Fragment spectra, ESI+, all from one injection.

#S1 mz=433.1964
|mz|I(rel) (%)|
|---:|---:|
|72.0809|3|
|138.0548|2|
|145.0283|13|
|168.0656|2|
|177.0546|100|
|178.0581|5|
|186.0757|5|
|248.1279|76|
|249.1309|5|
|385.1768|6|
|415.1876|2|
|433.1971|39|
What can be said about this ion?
Best ion formula, uncertain: C22H29N2O7+. tR 137 s.
Peak assignments: 433.1971: C22H29N2O7+ (precursor); 385.1768: C21H25N2O5+ (loss of CH4O2); 248.1279: C14H18NO3+ (loss of C8H11NO4); 186.0757: C8H12NO4+; 177.0546: C10H9O3+; 145.0283: C9H5O2+

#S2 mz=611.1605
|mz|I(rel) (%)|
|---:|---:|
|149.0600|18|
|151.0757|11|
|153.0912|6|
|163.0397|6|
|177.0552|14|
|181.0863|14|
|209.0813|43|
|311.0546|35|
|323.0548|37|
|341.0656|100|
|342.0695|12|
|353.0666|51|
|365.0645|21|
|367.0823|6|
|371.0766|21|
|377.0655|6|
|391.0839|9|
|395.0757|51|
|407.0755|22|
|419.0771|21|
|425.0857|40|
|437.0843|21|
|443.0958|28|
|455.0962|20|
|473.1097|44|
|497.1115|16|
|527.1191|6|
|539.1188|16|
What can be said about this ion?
Ion formula C27H31O16+; adduct and structure open. tR 145 s.
Peak assignments: 539.1188: C27H23O12+ (loss of H8O4); 527.1191: C26H23O12+ (loss of CH8O4); 443.0958: C22H19O10+ (loss of C5H12O6); 371.0766: C19H15O8+; 367.0823: C20H15O7+; 353.0666: C19H13O7+; 341.0656: C18H13O7+; 323.0548: C18H11O6+; 311.0546: C17H11O6+; 209.0813: C11H13O4+; 181.0863: C10H13O3+; 177.0552: C10H9O3+; 163.0397: C9H7O3+; 153.0912: C9H13O2+; 151.0757: C9H11O2+; 149.0600: C9H9O2+

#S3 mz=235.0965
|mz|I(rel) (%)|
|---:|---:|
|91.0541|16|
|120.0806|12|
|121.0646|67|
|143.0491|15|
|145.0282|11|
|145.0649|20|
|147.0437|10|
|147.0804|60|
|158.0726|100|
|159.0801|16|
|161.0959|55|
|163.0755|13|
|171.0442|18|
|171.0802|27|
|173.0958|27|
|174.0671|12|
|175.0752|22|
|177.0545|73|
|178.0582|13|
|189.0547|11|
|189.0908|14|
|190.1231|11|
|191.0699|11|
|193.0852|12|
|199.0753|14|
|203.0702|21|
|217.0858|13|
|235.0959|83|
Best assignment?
The ion is best explained as C13H15O4+. tR 137 s.
Peak assignments: 235.0959: C13H15O4+ (precursor); 217.0858: C13H13O3+ (loss of H2O); 203.0702: C12H11O3+ (loss of CH4O); 199.0753: C13H11O2+ (loss of 2 H2O); 193.0852: C11H13O3+ (loss of C2H2O); 191.0699: C11H11O3+ (loss of C2H4O); 189.0908: C12H13O2+ (loss of CH2O2); 189.0547: C11H9O3+ (loss of C2H6O); 177.0545: C10H9O3+ (loss of C3H6O); 175.0752: C11H11O2+ (loss of C2H4O2); 174.0671: C11H10O2+•; 173.0958: C12H13O+ (loss of CH2O3); 171.0802: C12H11O+ (loss of CH2O2 + H2O); 171.0442: C11H7O2+ (loss of C2H8O2); 163.0755: C10H11O2+ (loss of C3H4O2); 161.0959: C11H13O+ (loss of C2H2O3); 159.0801: C11H11O+ (loss of C2H4O3); 158.0726: C11H10O+•; 147.0804: C10H11O+ (loss of C3H4O3); 147.0437: C9H7O2+ (loss of C4H8O2); 145.0649: C10H9O+ (loss of C3H6O3); 145.0282: C9H5O2+ (loss of C4H10O2); 143.0491: C10H7O+ (loss of C3H8O3); 121.0646: C8H9O+ (loss of C5H6O3); 91.0541: C7H7+ (loss of C6H8O4)

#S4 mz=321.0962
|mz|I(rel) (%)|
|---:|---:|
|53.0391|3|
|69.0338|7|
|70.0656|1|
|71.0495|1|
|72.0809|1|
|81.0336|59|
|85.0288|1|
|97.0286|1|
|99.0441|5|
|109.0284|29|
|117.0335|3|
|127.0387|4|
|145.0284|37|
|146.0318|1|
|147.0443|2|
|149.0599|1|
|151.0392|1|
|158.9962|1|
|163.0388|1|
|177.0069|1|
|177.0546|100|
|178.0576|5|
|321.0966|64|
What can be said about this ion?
Ion formula C16H17O7+; adduct and structure open. Likely class: Cinnamic acids and derivatives. tR 145 s.
Peak assignments: 321.0966: C16H17O7+ (precursor); 177.0546: C10H9O3+ (loss of C6H8O4); 145.0284: C9H5O2+ (loss of C7H12O5); 109.0284: C6H5O2+; 99.0441: C5H7O2+; 81.0336: C5H5O+; 69.0338: C4H5O+

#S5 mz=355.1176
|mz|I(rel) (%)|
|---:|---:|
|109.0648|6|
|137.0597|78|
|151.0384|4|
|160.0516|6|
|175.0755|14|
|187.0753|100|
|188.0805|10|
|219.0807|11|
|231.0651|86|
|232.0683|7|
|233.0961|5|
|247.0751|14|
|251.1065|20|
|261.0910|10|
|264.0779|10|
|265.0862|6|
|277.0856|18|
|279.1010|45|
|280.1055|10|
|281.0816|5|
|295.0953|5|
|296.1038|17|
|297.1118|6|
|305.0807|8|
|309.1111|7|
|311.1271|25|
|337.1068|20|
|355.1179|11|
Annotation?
Ion formula C20H19O6+; adduct and structure open. tR 144 s.
Peak assignments: 355.1179: C20H19O6+ (precursor); 337.1068: C20H17O5+ (loss of H2O); 311.1271: C19H19O4+ (loss of CO2); 309.1111: C19H17O4+ (loss of CH2O2); 305.0807: C19H13O4+ (loss of CH6O2); 297.1118: C18H17O4+ (loss of C2H2O2); 296.1038: C18H16O4+•; 281.0816: C17H13O4+ (loss of C3H6O2); 279.1010: C18H15O3+ (loss of C2H4O3); 277.0856: C18H13O3+ (loss of C2H6O3); 265.0862: C17H13O3+ (loss of C3H6O3); 264.0779: C17H12O3+•; 261.0910: C18H13O2+ (loss of C2H6O4); 251.1065: C17H15O2+ (loss of C3H4O4); 247.0751: C17H11O2+ (loss of C3H8O4); 233.0961: C17H13O+ (loss of C3H6O5); 231.0651: C13H11O4+ (loss of C7H8O2); 219.0807: C16H11O+ (loss of C4H8O5); 187.0753: C12H11O2+ (loss of C8H8O4); 175.0755: C11H11O2+ (loss of C9H8O4); 151.0384: C8H7O3+; 137.0597: C8H9O2+; 109.0648: C7H9O+

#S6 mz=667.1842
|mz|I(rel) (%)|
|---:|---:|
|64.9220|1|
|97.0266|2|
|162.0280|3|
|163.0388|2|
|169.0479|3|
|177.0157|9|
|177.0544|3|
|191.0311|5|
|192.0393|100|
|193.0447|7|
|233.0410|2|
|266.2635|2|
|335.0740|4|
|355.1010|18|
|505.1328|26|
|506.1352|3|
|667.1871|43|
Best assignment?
C28H36NaO17+; most likely C28H36O17 as [M+Na]+. No structure assigned. Likely class: Tannins. tR 148 s.
Peak assignments: 667.1871: C28H36NaO17+ (precursor); 355.1010: C14H20NaO9+; 335.0740: C14H16NaO8+; 192.0393: C8H9NaO4+•; 191.0311: C8H8NaO4+; 177.0157: C7H6NaO4+

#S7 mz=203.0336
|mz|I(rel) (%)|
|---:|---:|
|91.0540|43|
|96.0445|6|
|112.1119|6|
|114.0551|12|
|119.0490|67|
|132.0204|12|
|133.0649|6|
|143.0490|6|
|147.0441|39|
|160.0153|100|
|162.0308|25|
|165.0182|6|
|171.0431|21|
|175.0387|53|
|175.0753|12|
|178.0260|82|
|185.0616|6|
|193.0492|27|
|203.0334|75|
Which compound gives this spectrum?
Ion formula C11H7O4+; adduct and structure open. tR 134 s.
Peak assignments: 203.0334: C11H7O4+ (precursor); 178.0260: C9H6O4+•; 175.0387: C10H7O3+ (loss of CO); 165.0182: C8H5O4+ (loss of C3H2); 162.0308: C9H6O3+•; 147.0441: C9H7O2+ (loss of C2O2); 119.0490: C8H7O+ (loss of C3O3)

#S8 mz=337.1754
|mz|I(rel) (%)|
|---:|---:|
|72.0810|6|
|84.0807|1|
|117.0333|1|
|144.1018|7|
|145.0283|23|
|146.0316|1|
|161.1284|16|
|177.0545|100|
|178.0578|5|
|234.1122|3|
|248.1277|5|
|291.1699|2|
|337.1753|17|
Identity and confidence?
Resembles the [M+H]+ spectrum of Diferuloyl putrescine (COc1cc(C=CC(=O)NCCCCNC(=O)C=Cc2ccc(O)c(OC)c2)ccc1O, m/z 441.2020); the precursor differs by -C7H4O. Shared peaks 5, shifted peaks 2. Formula C17H24N2O5, [M+H]+. The link is tentative. tR 134 s.
Peak assignments: 337.1753: C17H25N2O5+ (precursor); 248.1277: C14H18NO3+ (loss of C3H7NO2); 177.0545: C10H9O3+ (loss of C7H16N2O2); 161.1284: C7H17N2O2+ (loss of C10H8O3); 145.0283: C9H5O2+ (loss of C8H20N2O3); 144.1018: C7H14NO2+ (loss of C10H11NO3); 117.0333: C8H5O+

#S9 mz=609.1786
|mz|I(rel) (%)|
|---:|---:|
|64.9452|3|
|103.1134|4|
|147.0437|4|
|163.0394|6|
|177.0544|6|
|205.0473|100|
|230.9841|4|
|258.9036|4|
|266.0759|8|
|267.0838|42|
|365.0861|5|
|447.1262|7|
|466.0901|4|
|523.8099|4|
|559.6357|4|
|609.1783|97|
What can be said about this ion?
C26H34NaO15+; most likely C26H34O15 as [M+Na]+. No structure assigned. Likely class: Tannins. tR 151 s.
Chance of each structure for C26H34O15 [M+Na]+: 0.22 COc1cc(C(=O)OCC2OC(OC(CO)C(O)c3cc(OC)c(O)c(OC)c3)C(O)C(O)C2O)cc(OC)c1O; 0.15 COc1cc(C(=O)OCC2OC(Oc3c(OC)cc(C(O)C(O)CO)cc3OC)C(O)C(O)C2O)cc(OC)c1O (in silico); 0.63 not listed
Peak assignments: 609.1783: C26H34NaO15+ (precursor); 447.1262: C20H24NaO10+ (loss of C6H10O5); 365.0861: C17H17O9+; 267.0838: C11H16NaO6+; 205.0473: C9H10NaO4+; 177.0544: C10H9O3+; 163.0394: C9H7O3+; 147.0437: C9H7O2+

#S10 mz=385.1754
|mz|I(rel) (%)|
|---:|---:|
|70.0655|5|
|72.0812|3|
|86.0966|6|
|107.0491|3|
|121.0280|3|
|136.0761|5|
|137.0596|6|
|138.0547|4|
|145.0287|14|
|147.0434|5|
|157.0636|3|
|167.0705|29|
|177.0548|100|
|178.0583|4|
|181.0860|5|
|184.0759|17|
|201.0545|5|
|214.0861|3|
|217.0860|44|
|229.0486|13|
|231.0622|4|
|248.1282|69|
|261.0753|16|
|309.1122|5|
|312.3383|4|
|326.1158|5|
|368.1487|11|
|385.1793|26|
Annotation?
C21H25N2O5+; most likely C21H24N2O5 as [M+H]+. No structure assigned. tR 148 s.
Peak assignments: 385.1793: C21H25N2O5+ (precursor); 368.1487: C21H22NO5+ (loss of NH3); 309.1122: C19H17O4+ (loss of C2H8N2O); 261.0753: C14H13O5+ (loss of C7H12N2); 248.1282: C14H18NO3+ (loss of C7H7NO2); 229.0486: C13H9O4+ (loss of C8H16N2O); 217.0860: C13H13O3+ (loss of C8H12N2O2); 201.0545: C12H9O3+ (loss of C9H16N2O2); 184.0759: C12H10NO+; 181.0860: C10H13O3+; 177.0548: C10H9O3+; 167.0705: C9H11O3+; 147.0434: C9H7O2+; 145.0287: C9H5O2+; 137.0596: C8H9O2+; 136.0761: C8H10NO+; 86.0966: C5H12N+; 70.0655: C4H8N+

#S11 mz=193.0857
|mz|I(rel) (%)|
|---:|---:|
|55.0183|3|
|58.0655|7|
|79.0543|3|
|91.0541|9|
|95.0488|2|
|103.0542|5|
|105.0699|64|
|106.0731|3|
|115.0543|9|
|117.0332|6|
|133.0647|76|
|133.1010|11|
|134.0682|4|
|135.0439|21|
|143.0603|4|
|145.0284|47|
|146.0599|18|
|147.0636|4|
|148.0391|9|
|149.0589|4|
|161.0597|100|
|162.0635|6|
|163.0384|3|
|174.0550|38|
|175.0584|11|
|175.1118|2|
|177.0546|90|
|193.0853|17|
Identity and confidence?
Ion formula C11H13O3+; adduct and structure open. Likely class: Phenols. tR 125 s.
Peak assignments: 193.0853: C11H13O3+ (precursor); 177.0546: C10H9O3+ (loss of CH4); 161.0597: C10H9O2+ (loss of CH4O); 145.0284: C9H5O2+ (loss of C2H8O); 135.0439: C8H7O2+ (loss of C3H6O); 133.0647: C9H9O+ (loss of C2H4O2); 117.0332: C8H5O+ (loss of C3H8O2); 115.0543: C9H7+ (loss of C2H6O3); 105.0699: C8H9+ (loss of C3H4O3); 103.0542: C8H7+ (loss of C3H6O3); 91.0541: C7H7+ (loss of C4H6O3)

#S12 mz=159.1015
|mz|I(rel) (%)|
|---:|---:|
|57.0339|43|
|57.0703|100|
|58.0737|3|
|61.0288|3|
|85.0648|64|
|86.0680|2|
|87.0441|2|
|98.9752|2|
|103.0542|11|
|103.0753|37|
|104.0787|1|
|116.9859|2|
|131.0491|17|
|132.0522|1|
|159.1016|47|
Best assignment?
Ion formula C8H15O3+; adduct and structure open. tR 139 s.
Peak assignments: 159.1016: C8H15O3+ (precursor); 103.0753: C5H11O2+ (loss of C3H4O); 85.0648: C5H9O+ (loss of C3H6O2); 57.0703: C4H9+ (loss of C4H6O3); 57.0339: C3H5O+ (loss of C5H10O2)

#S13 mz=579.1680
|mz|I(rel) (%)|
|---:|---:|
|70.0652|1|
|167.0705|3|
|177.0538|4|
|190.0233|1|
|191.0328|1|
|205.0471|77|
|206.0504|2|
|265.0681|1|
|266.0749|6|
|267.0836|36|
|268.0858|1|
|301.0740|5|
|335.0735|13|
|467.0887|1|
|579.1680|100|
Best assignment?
C25H32NaO14+; most likely C25H32O14 as [M+Na]+. No structure assigned. tR 145 s.
Chance of each structure for C25H32O14 [M+Na]+: 0.13 COc1cc(C(=O)OCC2OC(Oc3c(OC)cc(C(O)C(O)CO)cc3OC)C(O)C(O)C2O)ccc1O (in silico); 0.87 not listed
Peak assignments: 579.1680: C25H32NaO14+ (precursor); 335.0735: C14H16NaO8+; 267.0836: C11H16NaO6+; 205.0471: C9H10NaO4+; 177.0538: C10H9O3+; 167.0705: C9H11O3+

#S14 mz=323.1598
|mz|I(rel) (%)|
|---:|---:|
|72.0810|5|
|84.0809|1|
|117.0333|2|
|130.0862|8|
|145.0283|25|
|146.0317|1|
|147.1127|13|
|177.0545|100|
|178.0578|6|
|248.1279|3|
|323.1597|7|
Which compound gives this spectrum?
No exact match. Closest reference: Feruloylputrescine, COc1cc(C=CC(=O)NCCCCN)ccc1O ([M+H]+ 265.1547), shifted by +58.0055 (+C2H2O2). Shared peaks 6, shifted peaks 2. Ion C16H23N2O5+, neutral C16H22N2O5. The link is tentative. tR 126 s.
Peak assignments: 323.1597: C16H23N2O5+ (precursor); 248.1279: C14H18NO3+ (loss of C2H5NO2); 177.0545: C10H9O3+ (loss of C6H14N2O2); 147.1127: C6H15N2O2+ (loss of C10H8O3); 145.0283: C9H5O2+ (loss of C7H18N2O3); 130.0862: C6H12NO2+ (loss of C10H11NO3); 117.0333: C8H5O+; 72.0810: C4H10N+

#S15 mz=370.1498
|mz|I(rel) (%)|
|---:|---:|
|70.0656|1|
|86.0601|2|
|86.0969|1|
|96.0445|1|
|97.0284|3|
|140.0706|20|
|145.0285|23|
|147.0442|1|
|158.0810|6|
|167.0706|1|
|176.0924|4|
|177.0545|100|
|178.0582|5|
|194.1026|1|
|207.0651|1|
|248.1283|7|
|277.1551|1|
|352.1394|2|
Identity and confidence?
The ion is best explained as C17H24NO8+. tR 137 s.
Peak assignments: 248.1283: C14H18NO3+ (loss of C3H6O5); 177.0545: C10H9O3+ (loss of C7H15NO5); 158.0810: C7H12NO3+; 145.0285: C9H5O2+; 140.0706: C7H10NO2+

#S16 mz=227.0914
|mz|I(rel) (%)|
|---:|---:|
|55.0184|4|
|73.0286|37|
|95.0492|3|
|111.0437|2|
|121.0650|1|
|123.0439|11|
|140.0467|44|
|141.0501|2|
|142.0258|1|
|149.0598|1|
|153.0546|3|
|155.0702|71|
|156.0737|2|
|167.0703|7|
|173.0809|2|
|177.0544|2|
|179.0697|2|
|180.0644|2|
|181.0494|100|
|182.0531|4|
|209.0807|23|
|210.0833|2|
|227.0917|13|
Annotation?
Ion formula C11H15O5+; adduct and structure open. Likely class: Organooxygen compounds. tR 135 s.
Peak assignments: 227.0917: C11H15O5+ (precursor); 209.0807: C11H13O4+ (loss of H2O); 181.0494: C9H9O4+ (loss of C2H6O); 167.0703: C9H11O3+ (loss of C2H4O2); 155.0702: C8H11O3+ (loss of C3H4O2); 140.0467: C7H8O3+•; 123.0439: C7H7O2+ (loss of C4H8O3); 73.0286: C3H5O2+ (loss of C8H10O3); 55.0184: C3H3O+ (loss of C8H12O4)

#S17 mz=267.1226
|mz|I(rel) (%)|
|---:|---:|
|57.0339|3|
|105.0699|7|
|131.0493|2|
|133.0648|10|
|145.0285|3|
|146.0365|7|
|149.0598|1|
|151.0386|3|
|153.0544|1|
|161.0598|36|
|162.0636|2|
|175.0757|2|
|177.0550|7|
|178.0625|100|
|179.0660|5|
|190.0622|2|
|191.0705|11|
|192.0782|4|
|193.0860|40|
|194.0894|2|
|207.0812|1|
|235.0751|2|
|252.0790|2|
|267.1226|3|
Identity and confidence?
Ion formula C14H19O5+; adduct and structure open. tR 150 s.
Peak assignments: 267.1226: C14H19O5+ (precursor); 193.0860: C11H13O3+ (loss of C3H6O2); 191.0705: C11H11O3+ (loss of C3H8O2); 178.0625: C10H10O3+•; 177.0550: C10H9O3+ (loss of C4H10O2); 161.0598: C10H9O2+ (loss of C4H10O3); 133.0648: C9H9O+ (loss of C5H10O4); 105.0699: C8H9+ (loss of C6H10O5)

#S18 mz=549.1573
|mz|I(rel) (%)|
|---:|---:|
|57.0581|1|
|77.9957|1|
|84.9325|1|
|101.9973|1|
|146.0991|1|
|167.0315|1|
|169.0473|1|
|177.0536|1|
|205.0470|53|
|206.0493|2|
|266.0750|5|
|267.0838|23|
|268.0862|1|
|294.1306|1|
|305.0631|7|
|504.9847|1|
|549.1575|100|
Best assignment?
C24H30NaO13+; most likely C24H30O13 as [M+Na]+. No structure assigned. tR 137 s.
Chance of each structure for C24H30O13 [M+Na]+: 0.18 COc1cc(C(O)C(O)CO)cc(OC)c1OC1OC(COC(=O)c2ccc(O)cc2)C(O)C(O)C1O (in silico); 0.82 not listed
Peak assignments: 549.1575: C24H30NaO13+ (precursor); 305.0631: C13H14NaO7+; 267.0838: C11H16NaO6+; 205.0470: C9H10NaO4+

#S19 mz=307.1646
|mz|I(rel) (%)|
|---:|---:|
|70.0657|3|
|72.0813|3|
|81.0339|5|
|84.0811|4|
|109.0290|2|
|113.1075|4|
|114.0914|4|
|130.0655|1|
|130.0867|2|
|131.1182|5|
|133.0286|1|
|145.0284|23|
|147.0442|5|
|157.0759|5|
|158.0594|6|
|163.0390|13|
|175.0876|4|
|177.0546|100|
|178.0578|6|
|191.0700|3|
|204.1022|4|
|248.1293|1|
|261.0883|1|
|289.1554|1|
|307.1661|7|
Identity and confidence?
COc1cc(C=CC(=O)NCCCCNC(C)=O)ccc1O or a close isomer (C16H22N2O4, [M+H]+). Likely class: Cinnamic acids and derivatives. tR 126 s.
Chance of each structure for C16H22N2O4 [M+H]+: 0.42 COc1cc(C=CC(=O)NCCCCNC(C)=O)ccc1O; 0.58 not listed
Peak assignments: 307.1661: C16H23N2O4+ (precursor); 177.0546: C10H9O3+ (loss of C6H14N2O); 163.0390: C9H7O3+ (loss of C7H16N2O); 158.0594: C10H8NO+ (loss of C6H15NO3); 157.0759: C10H9N2+ (loss of C6H14O4); 147.0442: C9H7O2+ (loss of C7H16N2O2); 145.0284: C9H5O2+ (loss of C7H18N2O2); 131.1182: C6H15N2O+ (loss of C10H8O3); 113.1075: C6H13N2+ (loss of C10H10O4); 81.0339: C5H5O+

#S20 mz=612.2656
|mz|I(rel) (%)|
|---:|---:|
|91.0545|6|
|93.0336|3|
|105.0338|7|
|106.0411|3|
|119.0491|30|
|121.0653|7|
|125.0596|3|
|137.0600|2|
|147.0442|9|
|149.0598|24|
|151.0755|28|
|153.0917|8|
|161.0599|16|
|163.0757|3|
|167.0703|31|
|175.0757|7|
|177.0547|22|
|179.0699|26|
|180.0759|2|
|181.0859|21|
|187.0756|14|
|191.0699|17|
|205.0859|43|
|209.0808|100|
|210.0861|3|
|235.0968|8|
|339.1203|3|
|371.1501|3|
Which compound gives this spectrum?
C29H42NO13+; most likely C29H38O13 as [M+NH4]+. No structure assigned. tR 131 s.
Peak assignments: 235.0968: C13H15O4+; 209.0808: C11H13O4+; 205.0859: C12H13O3+; 191.0699: C11H11O3+; 187.0756: C12H11O2+; 181.0859: C10H13O3+; 179.0699: C10H11O3+; 177.0547: C10H9O3+; 175.0757: C11H11O2+; 167.0703: C9H11O3+; 161.0599: C10H9O2+; 153.0917: C9H13O2+; 151.0755: C9H11O2+; 149.0598: C9H9O2+; 147.0442: C9H7O2+; 121.0653: C8H9O+; 119.0491: C8H7O+; 105.0338: C7H5O+; 91.0545: C7H7+

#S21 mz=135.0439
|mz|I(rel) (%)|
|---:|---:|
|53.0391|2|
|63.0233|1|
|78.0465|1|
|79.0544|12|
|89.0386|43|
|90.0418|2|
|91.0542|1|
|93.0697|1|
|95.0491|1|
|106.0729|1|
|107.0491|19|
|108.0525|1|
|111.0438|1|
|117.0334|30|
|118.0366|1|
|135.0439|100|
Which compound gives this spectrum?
Ion formula C8H7O2+; adduct and structure open. tR 120 s.
Peak assignments: 135.0439: C8H7O2+ (precursor); 117.0334: C8H5O+ (loss of H2O); 107.0491: C7H7O+ (loss of CO); 89.0386: C7H5+ (loss of CH2O2); 79.0544: C6H7+ (loss of C2O2); 53.0391: C4H5+ (loss of C4H2O2)

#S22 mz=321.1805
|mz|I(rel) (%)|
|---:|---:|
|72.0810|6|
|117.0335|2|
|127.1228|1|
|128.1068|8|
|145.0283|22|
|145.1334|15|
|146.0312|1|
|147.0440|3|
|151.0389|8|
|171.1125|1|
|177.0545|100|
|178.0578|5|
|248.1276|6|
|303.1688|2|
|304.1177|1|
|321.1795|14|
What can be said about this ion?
Level 3: related to the [M+H]+ ion of Feruloylputrescine, COc1cc(C=CC(=O)NCCCCN)ccc1O, with +C3H4O (+56.0262 Da). 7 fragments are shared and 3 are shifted. Ion C17H25N2O4+, neutral C17H24N2O4. The formula is firmer than the structure. tR 135 s.
Peak assignments: 321.1795: C17H25N2O4+ (precursor); 248.1276: C14H18NO3+ (loss of C3H7NO); 177.0545: C10H9O3+ (loss of C7H16N2O); 171.1125: C8H15N2O2+ (loss of C9H10O2); 147.0440: C9H7O2+ (loss of C8H18N2O2); 145.1334: C7H17N2O+ (loss of C10H8O3); 145.0283: C9H5O2+ (loss of C8H20N2O2); 128.1068: C7H14NO+ (loss of C10H11NO3); 117.0335: C8H5O+; 72.0810: C4H10N+

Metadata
Source given for the study: C57BL/6N
Acquired on: Q Exactive
Study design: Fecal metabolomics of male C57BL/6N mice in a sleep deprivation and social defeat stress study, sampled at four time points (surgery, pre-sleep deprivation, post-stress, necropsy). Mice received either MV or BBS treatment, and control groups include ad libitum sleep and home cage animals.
Latitude and longitude as deposited: 42.06 N, 87.67 W
Method: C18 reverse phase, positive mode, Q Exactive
Time: post stress
Material: rodent bedding
Extract: methanol-water (1:1)
Project: ONR Primary - Stool
MassIVE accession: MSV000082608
